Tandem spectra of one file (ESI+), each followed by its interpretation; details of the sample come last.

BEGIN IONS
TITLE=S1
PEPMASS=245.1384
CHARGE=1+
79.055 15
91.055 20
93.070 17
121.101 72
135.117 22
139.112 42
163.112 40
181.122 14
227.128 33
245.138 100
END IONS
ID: Ion C12H21O5+, likely [M+H]+ of C12H20O5; structure open. Confidence 0.93. Retention time: 287 s.
Annotated peaks: 79.055 C6H7+ (C6H14O5 lost) | 91.055 C7H7+ (C5H14O5 lost) | 93.070 C7H9+ (C5H12O5 lost) | 121.101 C9H13+ (C3H8O5 lost) | 135.117 C10H15+ (C2H6O5 lost) | 139.112 C9H15O+ (C3H6O4 lost) | 163.112 C11H15O+ (CH6O4 lost) | 181.122 C11H17O2+ (CH2O2 + H2O lost) | 227.128 C12H19O4+ (H2O lost) | 245.138 precursor
Candidates for C12H20O5 [M+H]+, with the chance of each: Pandangolide 1a, CC1CCCCCC(O)C(=O)C(O)CC(=O)O1 (0.05) | 6-[5-(carboxymethyl)oxolan-2-yl]hexanoic acid, O=C(O)CCCCCC1CCC(CC(=O)O)O1 (0.05) | O=C(O)CCCCCCCC1OC(=O)CC1O (0.03) | not listed (0.87)

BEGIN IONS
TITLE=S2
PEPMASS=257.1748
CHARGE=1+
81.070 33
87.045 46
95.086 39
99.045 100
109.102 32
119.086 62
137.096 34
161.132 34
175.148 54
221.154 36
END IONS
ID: Composition C14H25O4+; not identified further. Confidence 0.99. Retention time: 287 s.
Annotated peaks: 81.070 C6H9+ (C8H16O4 lost) | 87.045 C4H7O2+ (C10H18O2 lost) | 95.086 C7H11+ (C7H14O4 lost) | 99.045 C5H7O2+ (C9H18O2 lost) | 109.102 C8H13+ (C6H12O4 lost) | 119.086 C9H11+ (C5H14O4 lost) | 137.096 C9H13O+ (C5H12O3 lost) | 161.132 C12H17+ (C2H8O4 lost) | 175.148 C13H19+ (CH6O4 lost) | 221.154 C14H21O2+ (2 H2O lost)

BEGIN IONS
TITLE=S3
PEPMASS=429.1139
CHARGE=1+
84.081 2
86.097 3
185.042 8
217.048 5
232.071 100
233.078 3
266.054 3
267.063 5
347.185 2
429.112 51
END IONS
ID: Not annotated. Retention time: 289 s.

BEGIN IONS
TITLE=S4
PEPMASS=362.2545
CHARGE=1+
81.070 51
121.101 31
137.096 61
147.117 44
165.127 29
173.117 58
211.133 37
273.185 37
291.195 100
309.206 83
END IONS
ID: Composition C18H36NO6+; not identified further. Confidence 1.00. Retention time: 290 s.
Annotated peaks: 81.070 C6H9+ | 121.101 C9H13+ | 137.096 C9H13O+ | 147.117 C11H15+ | 165.127 C11H17O+ (C7H19NO5 lost) | 173.117 C9H17O3+ (C9H19NO3 lost) | 273.185 C18H25O2+ (H11NO4 lost) | 291.195 C18H27O3+ (H9NO3 lost) | 309.206 C18H29O4+ (2 H2O + NH3 lost)

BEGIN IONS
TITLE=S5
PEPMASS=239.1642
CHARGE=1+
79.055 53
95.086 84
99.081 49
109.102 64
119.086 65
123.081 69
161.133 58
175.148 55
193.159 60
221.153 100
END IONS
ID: Composition C14H23O3+; not identified further. Confidence 1.00. Retention time: 290 s.
Annotated peaks: 79.055 C6H7+ (C8H16O3 lost) | 95.086 C7H11+ (C7H12O3 lost) | 99.081 C6H11O+ (C8H12O2 lost) | 109.102 C8H13+ (C6H10O3 lost) | 119.086 C9H11+ (C5H12O3 lost) | 123.081 C8H11O+ (C6H12O2 lost) | 161.133 C12H17+ (C2H6O3 lost) | 175.148 C13H19+ (CH2O2 + H2O lost) | 193.159 C13H21O+ (CH2O2 lost) | 221.153 C14H21O2+ (H2O lost)

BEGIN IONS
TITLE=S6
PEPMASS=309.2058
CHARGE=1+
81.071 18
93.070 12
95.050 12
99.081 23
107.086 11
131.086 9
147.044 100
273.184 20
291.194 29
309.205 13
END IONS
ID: Composition C18H29O4+; not identified further. Confidence 1.00. Co-elutes with S4, which gives this ion as a fragment: possibly formed in the source. Retention time: 294 s.
Annotated peaks: 81.071 C6H9+ | 93.070 C7H9+ | 95.050 C6H7O+ | 99.081 C6H11O+ | 107.086 C8H11+ | 131.086 C10H11+ (C8H18O4 lost) | 147.044 C9H7O2+ (C9H22O2 lost) | 273.184 C18H25O2+ (2 H2O lost) | 309.205 precursor

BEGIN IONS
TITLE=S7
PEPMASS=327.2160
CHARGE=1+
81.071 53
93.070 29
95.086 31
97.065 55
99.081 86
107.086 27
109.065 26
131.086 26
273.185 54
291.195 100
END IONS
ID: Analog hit: FA 18:2;O3 | [M+H-H2O]+ | delta +15.9949 | +O. 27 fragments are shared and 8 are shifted. Ion formula C18H31O5+. Likely change: an extra oxygen (hydroxylated or oxidized form). The link is tentative. Retention time: 294 s.
Annotated peaks: 81.071 C6H9+ | 93.070 C7H9+ | 95.086 C7H11+ | 97.065 C6H9O+ | 99.081 C6H11O+ | 107.086 C8H11+ | 109.065 C7H9O+ | 131.086 C10H11+ (C8H20O5 lost) | 273.185 C18H25O2+ (3 H2O lost) | 291.195 C18H27O3+ (2 H2O lost)

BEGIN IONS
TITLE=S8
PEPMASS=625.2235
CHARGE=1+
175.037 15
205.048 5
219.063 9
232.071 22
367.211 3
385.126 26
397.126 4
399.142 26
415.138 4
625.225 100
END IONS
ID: Unassigned. Retention time: 295 s.

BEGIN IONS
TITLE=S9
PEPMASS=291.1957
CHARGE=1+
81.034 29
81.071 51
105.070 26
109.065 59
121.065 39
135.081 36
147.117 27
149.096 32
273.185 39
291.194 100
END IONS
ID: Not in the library, but it fragments like 8-[3-oxo-2-[(E)-pent-2-enyl]cyclopenten-1-yl]octanoic acid (CCC=CCC1=C(CCCCCCCC(=O)O)CCC1=O) offset by -2.0157 = -H2. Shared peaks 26, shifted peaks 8. Formula C18H26O3, [M+H]+. Suggests two fewer hydrogens (one more ring or double bond). The scaffold is a hypothesis. Possibly an in-source product of S6. Retention time: 296 s.
Annotated peaks: 81.071 C6H9+ | 105.070 C8H9+ (C10H18O3 lost) | 109.065 C7H9O+ (C11H18O2 lost) | 121.065 C8H9O+ (C10H18O2 lost) | 135.081 C9H11O+ (C9H16O2 lost) | 147.117 C11H15+ (C7H12O3 lost) | 149.096 C10H13O+ (C8H14O2 lost) | 273.185 C18H25O2+ (H2O lost) | 291.194 precursor

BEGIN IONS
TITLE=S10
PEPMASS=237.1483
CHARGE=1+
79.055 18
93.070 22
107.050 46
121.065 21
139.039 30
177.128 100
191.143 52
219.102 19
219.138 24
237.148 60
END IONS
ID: Composition C14H21O3+; not identified further. Confidence 1.00. Retention time: 296 s.
Annotated peaks: 79.055 C6H7+ (C8H14O3 lost) | 93.070 C7H9+ (C7H12O3 lost) | 107.050 C7H7O+ (C7H14O2 lost) | 121.065 C8H9O+ (C6H12O2 lost) | 139.039 C7H7O3+ (C7H14 lost) | 177.128 C12H17O+ (C2H4O2 lost) | 191.143 C13H19O+ (CH2O2 lost) | 219.138 C14H19O2+ (H2O lost) | 237.148 precursor

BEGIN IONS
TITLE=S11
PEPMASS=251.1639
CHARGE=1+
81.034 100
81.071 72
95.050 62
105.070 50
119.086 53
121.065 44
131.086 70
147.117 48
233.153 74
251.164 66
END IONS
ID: Composition C15H23O3+; not identified further. Confidence 1.00. Retention time: 297 s.
Annotated peaks: 81.034 C5H5O+ (C10H18O2 lost) | 81.071 C6H9+ (C9H14O3 lost) | 95.050 C6H7O+ (C9H16O2 lost) | 105.070 C8H9+ (C7H14O3 lost) | 119.086 C9H11+ (C6H12O3 lost) | 121.065 C8H9O+ (C7H14O2 lost) | 131.086 C10H11+ (C5H12O3 lost) | 147.117 C11H15+ (C4H8O3 lost) | 233.153 C15H21O2+ (H2O lost) | 251.164 precursor

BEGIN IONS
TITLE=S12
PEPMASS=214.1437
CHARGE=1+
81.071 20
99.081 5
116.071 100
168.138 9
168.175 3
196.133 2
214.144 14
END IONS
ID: Ion C11H20NO3+, likely [M+H]+ of C11H19NO3; structure open. Confidence 1.00. Retention time: 299 s.
Annotated peaks: 81.071 C6H9+ (C5H11NO3 lost) | 99.081 C6H11O+ (C5H9NO2 lost) | 116.071 C5H10NO2+ (C6H10O lost) | 168.138 C10H18NO+ (CH2O2 lost) | 214.144 precursor
Candidates for C11H19NO3 [M+H]+, with the chance of each: 1-(4-methylpentanoyl)pyrrolidine-2-carboxylic acid, CC(C)CCC(=O)N1CCCC1C(=O)O (in silico) (0.10) | 1-hexanoylpyrrolidine-2-carboxylic acid, CCCCCC(=O)N1CCCC1C(=O)O (0.04) | not listed (0.86)

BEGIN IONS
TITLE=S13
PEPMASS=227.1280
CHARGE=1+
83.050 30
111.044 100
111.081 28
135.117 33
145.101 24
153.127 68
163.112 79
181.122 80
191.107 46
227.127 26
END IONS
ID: Composition C12H19O4+; not identified further. Possibly formed in the source. Confidence 1.00. Retention time: 299 s.
Annotated peaks: 83.050 C5H7O+ (C7H12O3 lost) | 111.044 C6H7O2+ (C6H12O2 lost) | 111.081 C7H11O+ (C5H8O3 lost) | 135.117 C10H15+ (C2H4O4 lost) | 145.101 C11H13+ (CH6O4 lost) | 153.127 C10H17O+ (C2H2O3 lost) | 163.112 C11H15O+ (CH2O2 + H2O lost) | 181.122 C11H17O2+ (CH2O2 lost) | 191.107 C12H15O2+ (2 H2O lost) | 227.127 precursor

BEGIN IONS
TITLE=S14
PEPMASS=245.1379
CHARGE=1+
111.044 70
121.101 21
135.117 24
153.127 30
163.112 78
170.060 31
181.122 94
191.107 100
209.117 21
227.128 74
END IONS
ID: Ion C12H21O5+, likely [M+H]+ of C12H20O5; structure open. Confidence 0.96. Retention time: 302 s.
Annotated peaks: 111.044 C6H7O2+ (C6H14O3 lost) | 121.101 C9H13+ (C3H8O5 lost) | 135.117 C10H15+ (C2H6O5 lost) | 153.127 C10H17O+ (C2H4O4 lost) | 163.112 C11H15O+ (CH6O4 lost) | 181.122 C11H17O2+ (CH2O2 + H2O lost) | 191.107 C12H15O2+ (3 H2O lost) | 209.117 C12H17O3+ (2 H2O lost) | 227.128 C12H19O4+ (H2O lost)
Candidates for C12H20O5 [M+H]+, with the chance of each: 4-Oxododecanedioic acid, O=C(O)CCCCCCCC(=O)CCC(=O)O (0.18) | not listed (0.82)

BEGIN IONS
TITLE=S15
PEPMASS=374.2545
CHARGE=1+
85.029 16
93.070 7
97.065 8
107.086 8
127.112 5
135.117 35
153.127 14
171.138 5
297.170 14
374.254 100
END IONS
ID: Lipid: CAR 12:1;O2 (C19H35NO6, [M+H]+). Retention time: 302 s.
Annotated peaks: 85.029 C4H5O2+ | 93.070 C7H9+ | 97.065 C6H9O+ | 107.086 C8H11+ | 127.112 C8H15O+ | 135.117 C10H15+ | 153.127 C10H17O+ | 171.138 C10H19O2+ | 297.170 C16H25O5+ (C3H11NO lost) | 374.254 precursor

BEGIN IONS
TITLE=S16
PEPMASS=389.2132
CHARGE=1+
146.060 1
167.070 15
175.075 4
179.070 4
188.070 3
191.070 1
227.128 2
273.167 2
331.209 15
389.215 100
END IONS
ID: Unknown. Retention time: 302 s.

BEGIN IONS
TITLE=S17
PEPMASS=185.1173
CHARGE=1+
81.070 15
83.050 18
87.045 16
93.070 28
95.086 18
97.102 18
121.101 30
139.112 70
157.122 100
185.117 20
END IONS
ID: Composition C10H17O3+; not identified further. Confidence 1.00. Retention time: 303 s.
Annotated peaks: 81.070 C6H9+ (C4H8O3 lost) | 83.050 C5H7O+ (C5H10O2 lost) | 87.045 C4H7O2+ (C6H10O lost) | 93.070 C7H9+ (C3H8O3 lost) | 95.086 C7H11+ (C3H6O3 lost) | 97.102 C7H13+ (C3H4O3 lost) | 121.101 C9H13+ (CH2O2 + H2O lost) | 139.112 C9H15O+ (CH2O2 lost) | 157.122 C9H17O2+ (CO lost) | 185.117 precursor

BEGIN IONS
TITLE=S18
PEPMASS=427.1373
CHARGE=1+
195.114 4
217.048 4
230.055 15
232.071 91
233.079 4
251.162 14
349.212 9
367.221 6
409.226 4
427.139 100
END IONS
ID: Unassigned. Retention time: 303 s.

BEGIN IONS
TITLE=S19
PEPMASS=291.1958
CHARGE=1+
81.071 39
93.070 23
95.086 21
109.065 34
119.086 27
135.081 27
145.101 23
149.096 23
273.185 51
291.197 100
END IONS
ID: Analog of 8-[3-oxo-2-[(E)-pent-2-enyl]cyclopenten-1-yl]octanoic acid (CCC=CCC1=C(CCCCCCCC(=O)O)CCC1=O); mass difference -2.0157, -H2. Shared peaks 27, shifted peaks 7. That gives C18H26O3 ([M+H]+). Reads as two fewer hydrogens (one more ring or double bond). Treat the relationship as a lead only. Retention time: 303 s.
Annotated peaks: 81.071 C6H9+ | 93.070 C7H9+ (C11H18O3 lost) | 95.086 C7H11+ (C11H16O3 lost) | 109.065 C7H9O+ (C11H18O2 lost) | 119.086 C9H11+ (C9H16O3 lost) | 135.081 C9H11O+ (C9H16O2 lost) | 145.101 C11H13+ (C7H14O3 lost) | 149.096 C10H13O+ (C8H14O2 lost) | 273.185 C18H25O2+ (H2O lost) | 291.197 precursor

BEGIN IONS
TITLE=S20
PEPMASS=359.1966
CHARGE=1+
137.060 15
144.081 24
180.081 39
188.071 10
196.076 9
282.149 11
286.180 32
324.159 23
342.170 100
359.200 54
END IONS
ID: No confident match or formula. Retention time: 304 s.

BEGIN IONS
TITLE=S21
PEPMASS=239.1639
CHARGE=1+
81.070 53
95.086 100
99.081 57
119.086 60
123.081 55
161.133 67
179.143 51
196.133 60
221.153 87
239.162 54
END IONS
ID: No annotation. Retention time: 304 s.

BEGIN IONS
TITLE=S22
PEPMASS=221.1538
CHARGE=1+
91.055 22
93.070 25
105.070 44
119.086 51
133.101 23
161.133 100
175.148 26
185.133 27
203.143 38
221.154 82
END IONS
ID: Composition C14H21O2+; not identified further. Confidence 1.00. Co-elutes with S21, which gives this ion as a fragment: possibly formed in the source. Retention time: 304 s.
Annotated peaks: 91.055 C7H7+ (C7H14O2 lost) | 93.070 C7H9+ (C7H12O2 lost) | 105.070 C8H9+ (C6H12O2 lost) | 119.086 C9H11+ (C5H10O2 lost) | 133.101 C10H13+ (C4H8O2 lost) | 161.133 C12H17+ (C2H4O2 lost) | 175.148 C13H19+ (CH2O2 lost) | 185.133 C14H17+ (2 H2O lost) | 203.143 C14H19O+ (H2O lost) | 221.154 precursor

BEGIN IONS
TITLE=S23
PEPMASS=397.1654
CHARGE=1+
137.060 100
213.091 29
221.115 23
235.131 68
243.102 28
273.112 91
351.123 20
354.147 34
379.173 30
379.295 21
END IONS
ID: Composition C23H25O6+; not identified further. Confidence 0.98. Retention time: 306 s.
Annotated peaks: 137.060 C8H9O2+ | 213.091 C14H13O2+ (C9H12O4 lost) | 243.102 C15H15O3+ (C8H10O3 lost) | 273.112 C16H17O4+ (C7H8O2 lost) | 351.123 C21H19O5+ (C2H6O lost) | 354.147 C21H22O5+•

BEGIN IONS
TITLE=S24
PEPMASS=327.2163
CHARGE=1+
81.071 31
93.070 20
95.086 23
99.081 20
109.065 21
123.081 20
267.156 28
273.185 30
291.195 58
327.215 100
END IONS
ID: No annotation. Retention time: 307 s.

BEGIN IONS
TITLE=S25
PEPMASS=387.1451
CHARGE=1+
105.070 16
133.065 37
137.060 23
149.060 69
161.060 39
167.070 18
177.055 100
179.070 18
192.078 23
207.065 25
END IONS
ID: Composition C21H23O7+; not identified further. Confidence 1.00. Retention time: 310 s.
Annotated peaks: 105.070 C8H9+ | 133.065 C9H9O+ | 137.060 C8H9O2+ | 149.060 C9H9O2+ | 161.060 C10H9O2+ | 167.070 C9H11O3+ | 177.055 C10H9O3+ | 179.070 C10H11O3+ | 192.078 C11H12O3+• | 207.065 C11H11O4+ (C10H12O3 lost)

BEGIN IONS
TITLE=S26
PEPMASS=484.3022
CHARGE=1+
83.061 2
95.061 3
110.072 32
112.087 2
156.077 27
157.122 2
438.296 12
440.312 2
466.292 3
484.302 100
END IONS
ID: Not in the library, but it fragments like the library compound (CCCCCCCCCCCC(=O)NC(Cc1c[nH]cn1)C(=O)O) offset by +146.0579 = +C6H10O4. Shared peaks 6, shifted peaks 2. That gives C24H41N3O7 ([M+H]+). Treat the relationship as a lead only. Retention time: 313 s.
Annotated peaks: 83.061 C4H7N2+ | 95.061 C5H7N2+ | 110.072 C5H8N3+ | 112.087 C5H10N3+ | 156.077 C6H10N3O2+ | 438.296 C23H40N3O5+ (CH2O2 lost) | 466.292 C24H40N3O6+ (H2O lost) | 484.302 precursor

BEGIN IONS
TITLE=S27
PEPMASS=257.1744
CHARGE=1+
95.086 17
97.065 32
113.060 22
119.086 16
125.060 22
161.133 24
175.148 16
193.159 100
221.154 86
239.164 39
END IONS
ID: Composition C14H25O4+; not identified further. Confidence 1.00. Retention time: 314 s.
Annotated peaks: 95.086 C7H11+ (C7H14O4 lost) | 97.065 C6H9O+ (C8H16O3 lost) | 113.060 C6H9O2+ (C8H16O2 lost) | 119.086 C9H11+ (C5H14O4 lost) | 125.060 C7H9O2+ (C7H16O2 lost) | 161.133 C12H17+ (C2H8O4 lost) | 175.148 C13H19+ (CH6O4 lost) | 193.159 C13H21O+ (CH2O2 + H2O lost) | 221.154 C14H21O2+ (2 H2O lost) | 239.164 C14H23O3+ (H2O lost)

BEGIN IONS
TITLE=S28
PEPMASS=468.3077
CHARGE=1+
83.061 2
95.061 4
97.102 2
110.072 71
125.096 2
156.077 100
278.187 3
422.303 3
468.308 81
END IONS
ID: Ion C24H42N3O6+, likely [M+H]+ of C24H41N3O6; structure open. Confidence 0.97. Retention time: 314 s.
Annotated peaks: 110.072 C5H8N3+ | 156.077 C6H10N3O2+ | 468.308 precursor

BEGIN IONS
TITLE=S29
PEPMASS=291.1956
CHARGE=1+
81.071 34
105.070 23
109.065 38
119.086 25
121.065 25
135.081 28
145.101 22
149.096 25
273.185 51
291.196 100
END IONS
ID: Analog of 8-[3-oxo-2-[(E)-pent-2-enyl]cyclopenten-1-yl]octanoic acid (CCC=CCC1=C(CCCCCCCC(=O)O)CCC1=O); mass difference -2.0157, -H2. 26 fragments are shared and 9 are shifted. That gives C18H26O3 ([M+H]+). Reads as two fewer hydrogens (one more ring or double bond). The link is tentative. Retention time: 314 s.
Annotated peaks: 81.071 C6H9+ | 105.070 C8H9+ (C10H18O3 lost) | 109.065 C7H9O+ (C11H18O2 lost) | 119.086 C9H11+ (C9H16O3 lost) | 121.065 C8H9O+ (C10H18O2 lost) | 135.081 C9H11O+ (C9H16O2 lost) | 145.101 C11H13+ (C7H14O3 lost) | 149.096 C10H13O+ (C8H14O2 lost) | 273.185 C18H25O2+ (H2O lost) | 291.196 precursor

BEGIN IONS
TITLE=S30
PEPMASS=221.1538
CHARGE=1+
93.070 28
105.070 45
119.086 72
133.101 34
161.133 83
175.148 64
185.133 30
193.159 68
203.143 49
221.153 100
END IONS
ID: Composition C14H21O2+; not identified further. Confidence 1.00. Possibly an in-source product of S27. Retention time: 315 s.
Annotated peaks: 93.070 C7H9+ (C7H12O2 lost) | 105.070 C8H9+ (C6H12O2 lost) | 119.086 C9H11+ (C5H10O2 lost) | 133.101 C10H13+ (C4H8O2 lost) | 161.133 C12H17+ (C2H4O2 lost) | 175.148 C13H19+ (CH2O2 lost) | 185.133 C14H17+ (2 H2O lost) | 193.159 C13H21O+ (CO lost) | 203.143 C14H19O+ (H2O lost) | 221.153 precursor

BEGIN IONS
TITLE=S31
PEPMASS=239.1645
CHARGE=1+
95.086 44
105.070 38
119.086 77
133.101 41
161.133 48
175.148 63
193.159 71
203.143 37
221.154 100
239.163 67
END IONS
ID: Composition C14H23O3+; not identified further. Confidence 1.00. Co-elutes with S27, which gives this ion as a fragment: possibly formed in the source. Retention time: 316 s.
Annotated peaks: 95.086 C7H11+ (C7H12O3 lost) | 105.070 C8H9+ (C6H14O3 lost) | 119.086 C9H11+ (C5H12O3 lost) | 133.101 C10H13+ (C4H10O3 lost) | 161.133 C12H17+ (C2H6O3 lost) | 175.148 C13H19+ (CH2O2 + H2O lost) | 193.159 C13H21O+ (CH2O2 lost) | 203.143 C14H19O+ (2 H2O lost) | 221.154 C14H21O2+ (H2O lost) | 239.163 precursor

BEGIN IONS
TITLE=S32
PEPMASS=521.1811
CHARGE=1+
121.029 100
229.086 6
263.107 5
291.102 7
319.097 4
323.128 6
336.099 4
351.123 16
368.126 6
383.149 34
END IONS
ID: Composition C29H29O9+; not identified further. Confidence 0.93. Retention time: 316 s.
Annotated peaks: 121.029 C7H5O2+ | 229.086 C14H13O3+ | 263.107 C18H15O2+ | 291.102 C19H15O3+ | 323.128 C20H19O4+ (C9H10O5 lost) | 351.123 C21H19O5+ (C8H10O4 lost) | 383.149 C22H23O6+ (C7H6O3 lost)

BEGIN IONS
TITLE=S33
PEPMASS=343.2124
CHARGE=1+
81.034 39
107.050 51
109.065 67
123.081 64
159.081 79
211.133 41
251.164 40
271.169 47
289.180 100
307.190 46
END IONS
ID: Composition C18H31O6+; not identified further. Confidence 0.99. Retention time: 317 s.
Annotated peaks: 81.034 C5H5O+ | 107.050 C7H7O+ | 109.065 C7H9O+ | 123.081 C8H11O+ | 159.081 C11H11O+ (C7H20O5 lost) | 211.133 C12H19O3+ (C6H12O3 lost) | 251.164 C15H23O3+ (C3H8O3 lost) | 271.169 C18H23O2+ (H8O4 lost) | 289.180 C18H25O3+ (3 H2O lost) | 307.190 C18H27O4+ (2 H2O lost)

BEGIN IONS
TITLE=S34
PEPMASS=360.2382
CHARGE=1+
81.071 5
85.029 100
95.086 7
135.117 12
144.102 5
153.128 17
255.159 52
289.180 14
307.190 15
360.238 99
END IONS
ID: CAR 11:1;O2, C18H33NO6, [M+H]+; acylcarnitine by its class-specific fragments. Retention time: 317 s.
Annotated peaks: 81.071 C6H9+ | 85.029 C4H5O2+ | 95.086 C7H11+ | 135.117 C10H15+ | 144.102 C7H14NO2+ | 153.128 C10H17O+ | 255.159 C14H23O4+ (C4H11NO2 lost) | 289.180 C18H25O3+ (H9NO3 lost) | 307.190 C18H27O4+ (2 H2O + NH3 lost) | 360.238 precursor

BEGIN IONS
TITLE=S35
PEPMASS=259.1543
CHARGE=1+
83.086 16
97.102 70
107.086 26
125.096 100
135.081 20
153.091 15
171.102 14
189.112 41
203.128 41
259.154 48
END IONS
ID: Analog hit: Diethyl 2-methyl-3-oxosuccinate | CCOC(=O)C(=O)C(C)C(=O)OCC | [M+H]+ | delta +56.0626 | +C4H8. (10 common, 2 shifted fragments) Likely C13H22O5, observed as [M+H]+. The formula is firmer than the structure. Retention time: 317 s.
Annotated peaks: 83.086 C6H11+ (C7H12O5 lost) | 97.102 C7H13+ (C6H10O5 lost) | 107.086 C8H11+ (C5H12O5 lost) | 125.096 C8H13O+ (C5H10O4 lost) | 135.081 C9H11O+ (C4H12O4 lost) | 153.091 C9H13O2+ (C4H10O3 lost) | 203.128 C10H19O4+ (C3H4O lost) | 259.154 precursor

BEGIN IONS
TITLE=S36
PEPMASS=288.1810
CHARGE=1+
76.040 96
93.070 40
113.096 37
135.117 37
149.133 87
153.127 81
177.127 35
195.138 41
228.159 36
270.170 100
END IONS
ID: Ion C14H26NO5+, likely [M+H]+ of C14H25NO5; structure open. Likely class: Carboxylic acids and derivatives. Confidence 0.79. Retention time: 319 s.
Annotated peaks: 76.040 C2H6NO2+ | 93.070 C7H9+ (C7H17NO5 lost) | 113.096 C7H13O+ (C7H13NO4 lost) | 135.117 C10H15+ (C4H11NO5 lost) | 149.133 C11H17+ (C3H9NO5 lost) | 153.127 C10H17O+ (C4H9NO4 lost) | 177.127 C12H17O+ (C2H9NO4 lost) | 195.138 C12H19O2+ (C2H7NO3 lost) | 228.159 C12H22NO3+ (C2H4O2 lost) | 270.170 C14H24NO4+ (H2O lost)

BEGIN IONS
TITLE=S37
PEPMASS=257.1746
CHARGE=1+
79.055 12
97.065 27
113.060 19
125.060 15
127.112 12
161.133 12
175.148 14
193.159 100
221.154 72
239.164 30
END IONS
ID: Composition C14H25O4+; not identified further. Confidence 1.00. Retention time: 319 s.
Annotated peaks: 79.055 C6H7+ (C8H18O4 lost) | 97.065 C6H9O+ (C8H16O3 lost) | 113.060 C6H9O2+ (C8H16O2 lost) | 125.060 C7H9O2+ (C7H16O2 lost) | 127.112 C8H15O+ (C6H10O3 lost) | 161.133 C12H17+ (C2H8O4 lost) | 175.148 C13H19+ (CH6O4 lost) | 193.159 C13H21O+ (CH2O2 + H2O lost) | 221.154 C14H21O2+ (2 H2O lost) | 239.164 C14H23O3+ (H2O lost)

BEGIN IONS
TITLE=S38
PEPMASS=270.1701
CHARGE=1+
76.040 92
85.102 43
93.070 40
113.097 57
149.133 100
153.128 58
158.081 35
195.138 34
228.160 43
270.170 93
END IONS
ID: Composition C14H24NO4+; not identified further. Confidence 1.00. Co-elutes with S36, which gives this ion as a fragment: possibly formed in the source. Retention time: 319 s.
Annotated peaks: 76.040 C2H6NO2+ (C12H18O2 lost) | 85.102 C6H13+ (C8H11NO4 lost) | 93.070 C7H9+ (C7H15NO4 lost) | 113.097 C7H13O+ (C7H11NO3 lost) | 149.133 C11H17+ (C3H7NO4 lost) | 153.128 C10H17O+ (C4H7NO3 lost) | 158.081 C7H12NO3+ (C7H12O lost) | 195.138 C12H19O2+ (C2H5NO2 lost) | 228.160 C12H22NO3+ (C2H2O lost) | 270.170 precursor

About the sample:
Organism or sample type: Mus musculus
Instrument: Q Exactive
Preparation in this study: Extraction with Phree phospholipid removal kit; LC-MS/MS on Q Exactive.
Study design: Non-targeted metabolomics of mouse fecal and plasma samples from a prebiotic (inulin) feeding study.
Treatment: inulin prebiotic
Extract: Phree phospholipid removal kit
Project: Plasma and Fecal Samples
